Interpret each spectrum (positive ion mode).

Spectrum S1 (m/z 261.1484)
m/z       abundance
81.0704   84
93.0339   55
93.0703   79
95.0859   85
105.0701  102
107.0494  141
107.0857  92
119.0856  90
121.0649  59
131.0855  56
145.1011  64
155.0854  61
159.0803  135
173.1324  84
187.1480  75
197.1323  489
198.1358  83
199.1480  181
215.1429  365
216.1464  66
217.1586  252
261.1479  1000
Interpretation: The ion is C16H21O3+. Confidence 1.00. Observed at 330 s.
Annotated peaks: 261.1479 C16H21O3+ precursor | 217.1586 C15H21O+ loss of CO2 | 215.1429 C15H19O+ loss of CH2O2 | 199.1480 C15H19+ loss of CH2O3 | 197.1323 C15H17+ loss of CH2O2 + H2O | 187.1480 C14H19+ loss of C2H2O3 | 173.1324 C13H17+ loss of C3H4O3 | 159.0803 C11H11O+ | 155.0854 C12H11+ | 121.0649 C8H9O+ | 119.0856 C9H11+ | 107.0857 C8H11+ | 107.0494 C7H7O+ | 105.0701 C8H9+ | 95.0859 C7H11+ | 93.0703 C7H9+ | 93.0339 C6H5O+ | 81.0704 C6H9+

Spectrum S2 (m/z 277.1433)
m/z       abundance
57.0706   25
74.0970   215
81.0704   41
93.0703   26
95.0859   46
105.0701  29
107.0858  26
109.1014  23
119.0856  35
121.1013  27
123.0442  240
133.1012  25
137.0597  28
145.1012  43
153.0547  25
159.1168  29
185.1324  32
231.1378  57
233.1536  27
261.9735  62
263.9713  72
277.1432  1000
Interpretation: The ion is C16H21O4+. Confidence 0.95. Observed at 326 s.
Annotated peaks: 277.1432 C16H21O4+ precursor | 233.1536 C15H21O2+ loss of CO2 | 231.1378 C15H19O2+ loss of CH2O2 | 185.1324 C14H17+ loss of C2H4O4 | 153.0547 C8H9O3+ | 137.0597 C8H9O2+ | 123.0442 C7H7O2+ | 119.0856 C9H11+ | 109.1014 C8H13+ | 107.0858 C8H11+ | 105.0701 C8H9+ | 95.0859 C7H11+ | 93.0703 C7H9+ | 81.0704 C6H9+ | 57.0706 C4H9+

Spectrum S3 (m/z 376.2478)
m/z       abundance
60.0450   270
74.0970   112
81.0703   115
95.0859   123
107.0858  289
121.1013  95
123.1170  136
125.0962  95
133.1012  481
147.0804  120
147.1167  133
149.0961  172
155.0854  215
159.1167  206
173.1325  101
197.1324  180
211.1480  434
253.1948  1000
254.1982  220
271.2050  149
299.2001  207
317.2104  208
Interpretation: The ion is C22H34NO4+. Likely class: Prenol lipids. Confidence 1.00. Observed at 327 s.
Annotated peaks: 299.2001 C20H27O2+ loss of C2H7NO2 | 253.1948 C19H25+ | 211.1480 C16H19+ | 197.1324 C15H17+ | 173.1325 C13H17+ | 155.0854 C12H11+ | 149.0961 C10H13O+ | 147.0804 C10H11O+ | 125.0962 C8H13O+ | 123.1170 C9H15+ | 107.0858 C8H11+ | 95.0859 C7H11+ | 81.0703 C6H9+

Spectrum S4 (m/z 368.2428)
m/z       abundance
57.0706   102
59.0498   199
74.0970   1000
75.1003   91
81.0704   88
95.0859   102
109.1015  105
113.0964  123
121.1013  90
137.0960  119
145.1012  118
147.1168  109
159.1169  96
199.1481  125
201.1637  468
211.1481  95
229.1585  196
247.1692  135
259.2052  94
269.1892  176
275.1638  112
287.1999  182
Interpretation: The ion is C20H34NO5+. Confidence 0.99. Observed at 328 s.
Annotated peaks: 275.1638 C17H23O3+ loss of C3H11NO2 | 259.2052 C18H27O+ | 247.1692 C16H23O2+ | 201.1637 C15H21+ | 199.1481 C15H19+ | 137.0960 C9H13O+ | 113.0964 C7H13O+ | 109.1015 C8H13+ | 95.0859 C7H11+ | 81.0704 C6H9+ | 59.0498 C3H7O+ | 57.0706 C4H9+

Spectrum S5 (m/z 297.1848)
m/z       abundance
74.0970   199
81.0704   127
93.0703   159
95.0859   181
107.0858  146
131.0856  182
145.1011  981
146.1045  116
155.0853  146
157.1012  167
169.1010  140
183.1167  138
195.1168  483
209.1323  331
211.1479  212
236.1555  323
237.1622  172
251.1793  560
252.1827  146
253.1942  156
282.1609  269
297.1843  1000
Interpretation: The ion is C20H25O2+. Likely class: Prenol lipids. Confidence 1.00. Observed at 334 s.
Annotated peaks: 297.1843 C20H25O2+ precursor | 282.1609 C19H22O2+• | 251.1793 C19H23+ loss of CH2O2 | 236.1555 C18H20+• | 211.1479 C16H19+ loss of C4H6O2 | 209.1323 C16H17+ loss of C4H8O2 | 195.1168 C15H15+ | 183.1167 C14H15+ | 169.1010 C13H13+ | 157.1012 C12H13+ | 155.0853 C12H11+ | 107.0858 C8H11+ | 95.0859 C7H11+ | 93.0703 C7H9+ | 81.0704 C6H9+

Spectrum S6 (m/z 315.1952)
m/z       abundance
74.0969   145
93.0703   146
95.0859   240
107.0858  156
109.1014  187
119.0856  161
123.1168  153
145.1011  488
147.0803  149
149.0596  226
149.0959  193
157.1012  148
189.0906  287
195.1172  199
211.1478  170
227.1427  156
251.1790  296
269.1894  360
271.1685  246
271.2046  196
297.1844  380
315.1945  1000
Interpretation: The ion is C20H27O3+. Likely class: Prenol lipids. Confidence 1.00. Observed at 334 s.
Ranked candidates: CC(C)(O)c1ccc2c(c1)C(O)CC1C(C)(C(=O)O)CCCC21C as [M+H-H2O]+ (0.27) | 15-Hydroxy-6-en-dehydroabietic acid, CC(C)(O)c1ccc2c(c1)C=CC1C(C)(C(=O)O)CCCC21C as [M+H]+ (0.04) | CC(C)(O)c1ccc2c(c1)CCC1C(C)(C(=O)O)CCC(O)C21C as [M+H-H2O]+ (0.03) | something else (0.66)
Annotated peaks: 315.1945 C20H27O3+ precursor | 297.1844 C20H25O2+ loss of H2O | 269.1894 C19H25O+ loss of CH2O2 | 251.1790 C19H23+ loss of CH2O2 + H2O | 227.1427 C16H19O+ loss of C4H8O2 | 211.1478 C16H19+ | 195.1172 C15H15+ | 189.0906 C12H13O2+ | 157.1012 C12H13+ | 149.0959 C10H13O+ | 149.0596 C9H9O2+ | 147.0803 C10H11O+ | 123.1168 C9H15+ | 119.0856 C9H11+ | 109.1014 C8H13+ | 107.0858 C8H11+ | 95.0859 C7H11+ | 93.0703 C7H9+

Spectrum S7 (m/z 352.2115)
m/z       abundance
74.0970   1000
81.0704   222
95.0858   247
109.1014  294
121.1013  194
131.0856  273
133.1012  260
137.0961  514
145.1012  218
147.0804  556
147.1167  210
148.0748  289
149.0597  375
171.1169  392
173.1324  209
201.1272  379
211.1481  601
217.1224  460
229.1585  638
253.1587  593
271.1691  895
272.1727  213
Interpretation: The ion is C19H30NO5+. Confidence 0.99. Observed at 336 s.
Annotated peaks: 271.1691 C18H23O2+ loss of CH7NO3 | 253.1587 C18H21O+ loss of CH9NO4 | 229.1585 C16H21O+ | 217.1224 C14H17O2+ | 211.1481 C16H19+ | 201.1272 C14H17O+ | 173.1324 C13H17+ | 171.1169 C13H15+ | 149.0597 C9H9O2+ | 147.0804 C10H11O+ | 137.0961 C9H13O+ | 109.1014 C8H13+ | 95.0858 C7H11+ | 81.0704 C6H9+

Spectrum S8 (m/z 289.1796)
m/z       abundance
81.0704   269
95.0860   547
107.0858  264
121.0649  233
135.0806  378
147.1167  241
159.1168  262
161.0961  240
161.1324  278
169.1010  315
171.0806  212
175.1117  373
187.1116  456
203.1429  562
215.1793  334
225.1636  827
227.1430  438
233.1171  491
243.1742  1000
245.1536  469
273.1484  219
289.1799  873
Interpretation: Ion C18H25O3+, likely [M+H]+ of C18H24O3; structure open. Confidence 0.93. Observed at 321 s.
Annotated peaks: 289.1799 C18H25O3+ precursor | 273.1484 C17H21O3+ loss of CH4 | 245.1536 C16H21O2+ loss of C2H4O | 243.1742 C17H23O+ loss of CH2O2 | 233.1171 C14H17O3+ loss of C4H8 | 227.1430 C16H19O+ loss of C2H6O2 | 225.1636 C17H21+ loss of CH2O2 + H2O | 215.1793 C16H23+ loss of C2H2O3 | 203.1429 C14H19O+ loss of C4H6O2 | 187.1116 C13H15O+ | 175.1117 C12H15O+ | 171.0806 C12H11O+ | 169.1010 C13H13+ | 161.1324 C12H17+ | 161.0961 C11H13O+ | 135.0806 C9H11O+ | 121.0649 C8H9O+ | 107.0858 C8H11+ | 95.0860 C7H11+ | 81.0704 C6H9+

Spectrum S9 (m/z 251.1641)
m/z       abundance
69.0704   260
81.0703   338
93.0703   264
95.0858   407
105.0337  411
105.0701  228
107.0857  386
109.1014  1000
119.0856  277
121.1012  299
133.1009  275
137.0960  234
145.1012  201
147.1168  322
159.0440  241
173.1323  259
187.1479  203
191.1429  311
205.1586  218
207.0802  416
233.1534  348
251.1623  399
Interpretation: Ion C15H23O3+, likely [M+H]+ of C15H22O3; structure open. Confidence 0.96. Observed at 318 s.
Annotated peaks: 251.1623 C15H23O3+ precursor | 233.1534 C15H21O2+ loss of H2O | 205.1586 C14H21O+ loss of CH2O2 | 191.1429 C13H19O+ loss of C2H4O2 | 187.1479 C14H19+ loss of CH2O2 + H2O | 173.1323 C13H17+ loss of C2H6O3 | 137.0960 C9H13O+ | 119.0856 C9H11+ | 109.1014 C8H13+ | 107.0857 C8H11+ | 105.0701 C8H9+ | 105.0337 C7H5O+ | 95.0858 C7H11+ | 93.0703 C7H9+ | 81.0703 C6H9+ | 69.0704 C5H9+

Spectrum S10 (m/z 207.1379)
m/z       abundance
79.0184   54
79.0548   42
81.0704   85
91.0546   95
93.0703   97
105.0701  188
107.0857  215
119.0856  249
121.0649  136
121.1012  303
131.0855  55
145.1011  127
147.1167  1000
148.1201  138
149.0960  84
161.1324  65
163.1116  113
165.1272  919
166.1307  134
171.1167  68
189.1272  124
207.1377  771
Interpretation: The ion is C13H19O2+. Confidence 1.00. Observed at 324 s.
Ranked candidates for C13H18O2 [M+H]+: 4-Oxo-b-ionone, CC(=O)C=CC1=C(C)C(=O)CCC1(C)C (0.11) | 3,5,5-trimethyl-4-[(E)-3-oxobut-1-enyl]cyclohex-2-en-1-one, CC(=O)C=CC1C(C)=CC(=O)CC1(C)C (0.06) | something else (0.83)
Annotated peaks: 207.1377 C13H19O2+ precursor | 189.1272 C13H17O+ loss of H2O | 171.1167 C13H15+ loss of 2 H2O | 165.1272 C11H17O+ loss of C2H2O | 163.1116 C11H15O+ loss of C2H4O | 161.1324 C12H17+ loss of CH2O2 | 149.0960 C10H13O+ loss of C3H6O | 121.0649 C8H9O+ loss of C5H10O | 119.0856 C9H11+ loss of C4H8O2 | 107.0857 C8H11+ | 105.0701 C8H9+ | 93.0703 C7H9+ | 91.0546 C7H7+ | 81.0704 C6H9+ | 79.0548 C6H7+ | 79.0184 C5H3O+

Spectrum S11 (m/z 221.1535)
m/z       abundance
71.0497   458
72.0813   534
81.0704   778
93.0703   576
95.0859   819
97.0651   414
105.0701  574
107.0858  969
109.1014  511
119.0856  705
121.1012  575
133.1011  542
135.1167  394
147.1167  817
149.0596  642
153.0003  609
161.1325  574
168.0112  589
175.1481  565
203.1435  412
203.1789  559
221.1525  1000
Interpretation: The ion is C14H21O2+. Confidence 1.00. Observed at 334 s.
Annotated peaks: 221.1525 C14H21O2+ precursor | 203.1435 C14H19O+ loss of H2O | 175.1481 C13H19+ loss of CH2O2 | 161.1325 C12H17+ loss of C2H4O2 | 149.0596 C9H9O2+ loss of C5H12 | 135.1167 C10H15+ loss of C4H6O2 | 119.0856 C9H11+ | 109.1014 C8H13+ | 107.0858 C8H11+ | 105.0701 C8H9+ | 97.0651 C6H9O+ | 95.0859 C7H11+ | 93.0703 C7H9+ | 81.0704 C6H9+ | 71.0497 C4H7O+

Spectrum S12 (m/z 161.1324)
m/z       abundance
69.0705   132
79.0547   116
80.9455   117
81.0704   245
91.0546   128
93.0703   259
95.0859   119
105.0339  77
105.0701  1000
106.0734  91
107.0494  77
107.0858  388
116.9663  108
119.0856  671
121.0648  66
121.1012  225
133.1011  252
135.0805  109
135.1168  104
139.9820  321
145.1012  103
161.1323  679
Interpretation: The ion is C12H17+. Confidence 0.93. Observed at 329 s.
Annotated peaks: 161.1323 C12H17+ precursor | 135.1168 C10H15+ loss of C2H2 | 119.0856 C9H11+ loss of C3H6 | 107.0858 C8H11+ loss of C4H6 | 105.0701 C8H9+ loss of C4H8 | 95.0859 C7H11+ loss of C5H6 | 93.0703 C7H9+ loss of C5H8 | 91.0546 C7H7+ loss of C5H10 | 81.0704 C6H9+ loss of C6H8 | 79.0547 C6H7+ loss of C6H10 | 69.0705 C5H9+ loss of C7H8

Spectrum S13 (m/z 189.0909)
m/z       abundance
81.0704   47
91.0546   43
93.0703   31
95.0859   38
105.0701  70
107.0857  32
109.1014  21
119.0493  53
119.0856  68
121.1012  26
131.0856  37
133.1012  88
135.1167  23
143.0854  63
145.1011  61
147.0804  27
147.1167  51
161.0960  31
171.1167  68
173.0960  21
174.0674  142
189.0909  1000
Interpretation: The ion is C12H13O2+. Confidence 1.00. Observed at 327 s.
Annotated peaks: 189.0909 C12H13O2+ precursor | 174.0674 C11H10O2+• | 161.0960 C11H13O+ loss of CO | 147.0804 C10H11O+ loss of C2H2O | 143.0854 C11H11+ loss of CH2O2 | 119.0856 C9H11+ loss of C3H2O2 | 119.0493 C8H7O+ loss of C4H6O | 107.0857 C8H11+ loss of C4H2O2 | 105.0701 C8H9+ loss of C4H4O2 | 93.0703 C7H9+ loss of C5H4O2 | 91.0546 C7H7+ loss of C5H6O2 | 81.0704 C6H9+

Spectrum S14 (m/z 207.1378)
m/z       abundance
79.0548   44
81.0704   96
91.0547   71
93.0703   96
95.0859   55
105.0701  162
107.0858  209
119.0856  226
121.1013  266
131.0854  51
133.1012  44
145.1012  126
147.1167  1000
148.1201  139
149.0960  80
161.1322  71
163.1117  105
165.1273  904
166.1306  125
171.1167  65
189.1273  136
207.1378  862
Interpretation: The ion is C13H19O2+. Confidence 1.00. Observed at 330 s.
Ranked candidates for C13H18O2 [M+H]+: 4-Oxo-b-ionone, CC(=O)C=CC1=C(C)C(=O)CCC1(C)C (0.11) | 3,5,5-trimethyl-4-[(E)-3-oxobut-1-enyl]cyclohex-2-en-1-one, CC(=O)C=CC1C(C)=CC(=O)CC1(C)C (0.06) | something else (0.83)
Annotated peaks: 207.1378 C13H19O2+ precursor | 189.1273 C13H17O+ loss of H2O | 171.1167 C13H15+ loss of 2 H2O | 165.1273 C11H17O+ loss of C2H2O | 163.1117 C11H15O+ loss of C2H4O | 161.1322 C12H17+ loss of CH2O2 | 149.0960 C10H13O+ loss of C3H6O | 119.0856 C9H11+ loss of C4H8O2 | 107.0858 C8H11+ | 105.0701 C8H9+ | 95.0859 C7H11+ | 93.0703 C7H9+ | 91.0547 C7H7+ | 81.0704 C6H9+ | 79.0548 C6H7+

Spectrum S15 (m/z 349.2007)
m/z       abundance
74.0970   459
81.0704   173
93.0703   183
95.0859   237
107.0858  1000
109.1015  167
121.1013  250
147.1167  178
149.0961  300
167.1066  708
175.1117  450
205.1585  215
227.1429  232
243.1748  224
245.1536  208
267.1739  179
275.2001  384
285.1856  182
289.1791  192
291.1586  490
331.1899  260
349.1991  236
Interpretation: The ion is C20H29O5+. Confidence 1.00. Observed at 320 s.
Annotated peaks: 349.1991 C20H29O5+ precursor | 331.1899 C20H27O4+ loss of H2O | 291.1586 C17H23O4+ loss of C3H6O | 285.1856 C19H25O2+ loss of CH2O2 + H2O | 275.2001 C18H27O2+ loss of C2H2O3 | 267.1739 C19H23O+ loss of CH6O4 | 245.1536 C16H21O2+ | 243.1748 C17H23O+ | 227.1429 C16H19O+ | 205.1585 C14H21O+ | 175.1117 C12H15O+ | 167.1066 C10H15O2+ | 149.0961 C10H13O+ | 109.1015 C8H13+ | 107.0858 C8H11+ | 95.0859 C7H11+ | 93.0703 C7H9+ | 81.0704 C6H9+

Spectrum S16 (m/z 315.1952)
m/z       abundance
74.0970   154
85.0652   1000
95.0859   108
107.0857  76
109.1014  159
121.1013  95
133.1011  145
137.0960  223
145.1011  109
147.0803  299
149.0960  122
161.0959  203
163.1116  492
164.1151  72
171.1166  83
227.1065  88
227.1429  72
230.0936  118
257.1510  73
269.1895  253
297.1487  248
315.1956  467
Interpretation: The ion is C20H27O3+. Confidence 0.99. Observed at 328 s.
Annotated peaks: 315.1956 C20H27O3+ precursor | 269.1895 C19H25O+ loss of CH2O2 | 230.0936 C14H14O3+• | 227.1429 C16H19O+ loss of C4H8O2 | 227.1065 C15H15O2+ loss of C5H12O | 171.1166 C13H15+ | 163.1116 C11H15O+ | 161.0959 C11H13O+ | 149.0960 C10H13O+ | 147.0803 C10H11O+ | 137.0960 C9H13O+ | 109.1014 C8H13+ | 107.0857 C8H11+ | 95.0859 C7H11+ | 85.0652 C5H9O+

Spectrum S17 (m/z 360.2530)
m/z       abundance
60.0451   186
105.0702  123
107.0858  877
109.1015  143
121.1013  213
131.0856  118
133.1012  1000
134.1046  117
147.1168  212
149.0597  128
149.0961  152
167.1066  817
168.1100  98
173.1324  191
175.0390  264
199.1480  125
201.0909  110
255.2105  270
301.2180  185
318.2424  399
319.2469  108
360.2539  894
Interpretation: The ion is C22H34NO3+. Confidence 1.00. Observed at 316 s.
Annotated peaks: 360.2539 C22H34NO3+ precursor | 318.2424 C20H32NO2+ loss of C2H2O | 255.2105 C19H27+ | 201.0909 C13H13O2+ | 199.1480 C15H19+ | 175.0390 C10H7O3+ | 173.1324 C13H17+ | 167.1066 C10H15O2+ | 149.0961 C10H13O+ | 149.0597 C9H9O2+ | 109.1015 C8H13+ | 107.0858 C8H11+ | 105.0702 C8H9+ | 60.0451 C2H6NO+

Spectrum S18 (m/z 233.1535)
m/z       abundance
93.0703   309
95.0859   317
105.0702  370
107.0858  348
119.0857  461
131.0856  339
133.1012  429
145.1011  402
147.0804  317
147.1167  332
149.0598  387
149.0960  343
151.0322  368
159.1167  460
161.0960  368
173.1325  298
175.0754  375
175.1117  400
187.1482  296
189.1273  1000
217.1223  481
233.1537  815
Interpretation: The ion is C15H21O2+. Confidence 1.00. Observed at 315 s.
Annotated peaks: 233.1537 C15H21O2+ precursor | 217.1223 C14H17O2+ loss of CH4 | 189.1273 C13H17O+ loss of C2H4O | 187.1482 C14H19+ loss of CH2O2 | 175.1117 C12H15O+ loss of C3H6O | 175.0754 C11H11O2+ loss of C4H10 | 173.1325 C13H17+ loss of C2H4O2 | 161.0960 C11H13O+ loss of C4H8O | 149.0960 C10H13O+ loss of C5H8O | 149.0598 C9H9O2+ loss of C6H12 | 147.0804 C10H11O+ loss of C5H10O | 119.0857 C9H11+ | 107.0858 C8H11+ | 105.0702 C8H9+ | 95.0859 C7H11+ | 93.0703 C7H9+

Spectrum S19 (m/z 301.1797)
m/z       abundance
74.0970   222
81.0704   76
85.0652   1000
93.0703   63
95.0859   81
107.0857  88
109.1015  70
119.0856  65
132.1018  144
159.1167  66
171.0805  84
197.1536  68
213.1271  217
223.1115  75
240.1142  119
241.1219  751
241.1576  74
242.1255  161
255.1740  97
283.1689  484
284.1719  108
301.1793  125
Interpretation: The ion is C19H25O3+. Confidence 0.99. Observed at 334 s.
Annotated peaks: 301.1793 C19H25O3+ precursor | 283.1689 C19H23O2+ loss of H2O | 255.1740 C18H23O+ loss of CH2O2 | 241.1219 C16H17O2+ loss of C3H8O | 240.1142 C16H16O2+• | 223.1115 C16H15O+ loss of C3H10O2 | 213.1271 C15H17O+ loss of C4H8O2 | 197.1536 C12H21O2+ | 171.0805 C12H11O+ | 119.0856 C9H11+ | 109.1015 C8H13+ | 107.0857 C8H11+ | 95.0859 C7H11+ | 93.0703 C7H9+ | 85.0652 C5H9O+ | 81.0704 C6H9+

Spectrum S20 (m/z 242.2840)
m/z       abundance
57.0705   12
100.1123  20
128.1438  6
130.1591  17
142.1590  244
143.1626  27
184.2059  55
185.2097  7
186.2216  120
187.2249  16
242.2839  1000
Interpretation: [M]+ of C16H36N: Tetrabutylammonium, CCCC[N+](CCCC)(CCCC)CCCC. Likely class: Organonitrogen compounds. Confidence 0.97. Observed at 336 s.
Ranked candidates for C16H36N [M]+: Tetrabutylammonium, CCCC[N+](CCCC)(CCCC)CCCC (0.97) | something else (0.03)
Annotated peaks: 242.2839 C16H36N+ precursor | 186.2216 C12H28N+ loss of C4H8 | 184.2059 C12H26N+ loss of C4H10 | 142.1590 C9H20N+ | 130.1591 C8H20N+ | 100.1123 C6H14N+ | 57.0705 C4H9+ (piece *CCCC)

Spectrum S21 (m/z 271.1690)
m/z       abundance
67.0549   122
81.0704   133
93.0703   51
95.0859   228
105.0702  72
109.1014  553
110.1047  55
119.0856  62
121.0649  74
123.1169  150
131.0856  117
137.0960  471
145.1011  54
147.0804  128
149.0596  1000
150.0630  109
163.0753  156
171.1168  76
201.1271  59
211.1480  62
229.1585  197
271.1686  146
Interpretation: The ion is C18H23O2+. Confidence 0.99. Observed at 336 s.
Annotated peaks: 271.1686 C18H23O2+ precursor | 229.1585 C16H21O+ loss of C2H2O | 211.1480 C16H19+ loss of C2H4O2 | 201.1271 C14H17O+ loss of C4H6O | 171.1168 C13H15+ | 163.0753 C10H11O2+ | 149.0596 C9H9O2+ | 147.0804 C10H11O+ | 137.0960 C9H13O+ | 123.1169 C9H15+ | 121.0649 C8H9O+ | 119.0856 C9H11+ | 109.1014 C8H13+ | 105.0702 C8H9+ | 95.0859 C7H11+ | 93.0703 C7H9+ | 81.0704 C6H9+ | 67.0549 C5H7+

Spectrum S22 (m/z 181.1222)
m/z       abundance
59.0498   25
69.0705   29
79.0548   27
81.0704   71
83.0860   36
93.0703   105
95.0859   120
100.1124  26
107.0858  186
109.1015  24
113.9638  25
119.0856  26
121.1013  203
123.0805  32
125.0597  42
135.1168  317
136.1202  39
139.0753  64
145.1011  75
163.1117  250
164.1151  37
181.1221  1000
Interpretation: Putatively Dihydroactinidiolide (C11H16O2, [M+H]+): CC1(C)CCCC2(C)OC(=O)C=C12. Compound class: Organoheterocyclic compounds / Benzofurans. Observed at 329 s.
Annotated peaks: 181.1221 C11H17O2+ precursor | 163.1117 C11H15O+ loss of H2O | 139.0753 C8H11O2+ loss of C3H6 | 135.1168 C10H15+ loss of CH2O2 | 125.0597 C7H9O2+ loss of C4H8 | 123.0805 C8H11O+ loss of C3H6O | 119.0856 C9H11+ loss of C2H6O2 | 109.1015 C8H13+ loss of C3H4O2 | 107.0858 C8H11+ loss of C3H6O2 | 95.0859 C7H11+ loss of C4H6O2 | 93.0703 C7H9+ loss of C4H8O2 | 83.0860 C6H11+ loss of C5H6O2 | 81.0704 C6H9+ | 79.0548 C6H7+ | 69.0705 C5H9+ | 59.0498 C3H7O+

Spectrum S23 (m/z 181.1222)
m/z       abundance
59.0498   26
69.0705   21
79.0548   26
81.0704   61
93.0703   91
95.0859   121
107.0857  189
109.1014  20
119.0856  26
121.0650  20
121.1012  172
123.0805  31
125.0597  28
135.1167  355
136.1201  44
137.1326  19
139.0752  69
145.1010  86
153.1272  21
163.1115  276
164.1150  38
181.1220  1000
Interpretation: Dihydroactinidiolide, C11H16O2, [M+H]+, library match (level 2). SMILES CC1(C)CCCC2(C)OC(=O)C=C12. Compound class: Organoheterocyclic compounds / Benzofurans. Observed at 324 s.
Annotated peaks: 181.1220 C11H17O2+ precursor | 163.1115 C11H15O+ loss of H2O | 153.1272 C10H17O+ loss of CO | 139.0752 C8H11O2+ loss of C3H6 | 137.1326 C10H17+ loss of CO2 | 135.1167 C10H15+ loss of CH2O2 | 125.0597 C7H9O2+ loss of C4H8 | 123.0805 C8H11O+ loss of C3H6O | 121.0650 C8H9O+ loss of C3H8O | 119.0856 C9H11+ loss of C2H6O2 | 109.1014 C8H13+ loss of C3H4O2 | 107.0857 C8H11+ loss of C3H6O2 | 95.0859 C7H11+ loss of C4H6O2 | 93.0703 C7H9+ loss of C4H8O2 | 81.0704 C6H9+ | 79.0548 C6H7+ | 69.0705 C5H9+ | 59.0498 C3H7O+

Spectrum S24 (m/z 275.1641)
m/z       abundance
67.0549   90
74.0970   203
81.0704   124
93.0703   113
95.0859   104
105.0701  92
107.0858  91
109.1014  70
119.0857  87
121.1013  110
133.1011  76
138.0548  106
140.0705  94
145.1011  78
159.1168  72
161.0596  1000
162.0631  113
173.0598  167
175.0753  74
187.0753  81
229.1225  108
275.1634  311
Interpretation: The ion is C17H23O3+. Confidence 0.99. Observed at 334 s.
Ranked candidates for C17H22O3 [M+H]+: CC1(CO)CCCC2(C)c3ccc(O)cc3C(=O)CC12 (0.18) | 13-Hydroxy-8,11,13-podocarpatrien-18-oic acid, CC1(C(=O)O)CCCC2(C)c3ccc(O)cc3CCC12 (0.03) | CC12CCC(O)C(C)(C)C1CC(=O)c1cc(O)ccc12 (in silico) (0.03) | something else (0.76)
Annotated peaks: 275.1634 C17H23O3+ precursor | 229.1225 C15H17O2+ loss of C2H6O | 187.0753 C12H11O2+ loss of C5H12O | 175.0753 C11H11O2+ | 173.0598 C11H9O2+ | 161.0596 C10H9O2+ | 119.0857 C9H11+ | 109.1014 C8H13+ | 107.0858 C8H11+ | 105.0701 C8H9+ | 95.0859 C7H11+ | 93.0703 C7H9+ | 81.0704 C6H9+ | 67.0549 C5H7+

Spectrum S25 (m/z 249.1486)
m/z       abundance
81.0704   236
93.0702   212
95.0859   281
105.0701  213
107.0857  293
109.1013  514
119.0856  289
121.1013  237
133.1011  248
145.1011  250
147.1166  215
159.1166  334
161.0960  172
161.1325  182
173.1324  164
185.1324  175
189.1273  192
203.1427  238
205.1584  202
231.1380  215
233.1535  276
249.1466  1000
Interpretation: Formula only (level 4): C15H20O3, [M+H]+. Observed at 318 s.
Annotated peaks: 249.1466 C15H21O3+ precursor | 231.1380 C15H19O2+ loss of H2O | 205.1584 C14H21O+ loss of CO2 | 203.1427 C14H19O+ loss of CH2O2 | 189.1273 C13H17O+ loss of C2H4O2 | 185.1324 C14H17+ loss of CH2O2 + H2O | 173.1324 C13H17+ loss of C2H4O3 | 161.1325 C12H17+ loss of C3H4O3 | 161.0960 C11H13O+ loss of C4H8O2 | 119.0856 C9H11+ | 109.1013 C8H13+ | 107.0857 C8H11+ | 105.0701 C8H9+ | 95.0859 C7H11+ | 93.0702 C7H9+ | 81.0704 C6H9+

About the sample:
Source given for the study: environmental samples
Mass spectrometer: Q Exactive HF
Preparation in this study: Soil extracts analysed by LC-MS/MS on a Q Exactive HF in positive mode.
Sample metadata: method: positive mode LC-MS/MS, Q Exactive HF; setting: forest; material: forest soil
Study: Tuebingen Forest Soil Meta-Metabolome
Tags: Soil, Meta-Metabolome
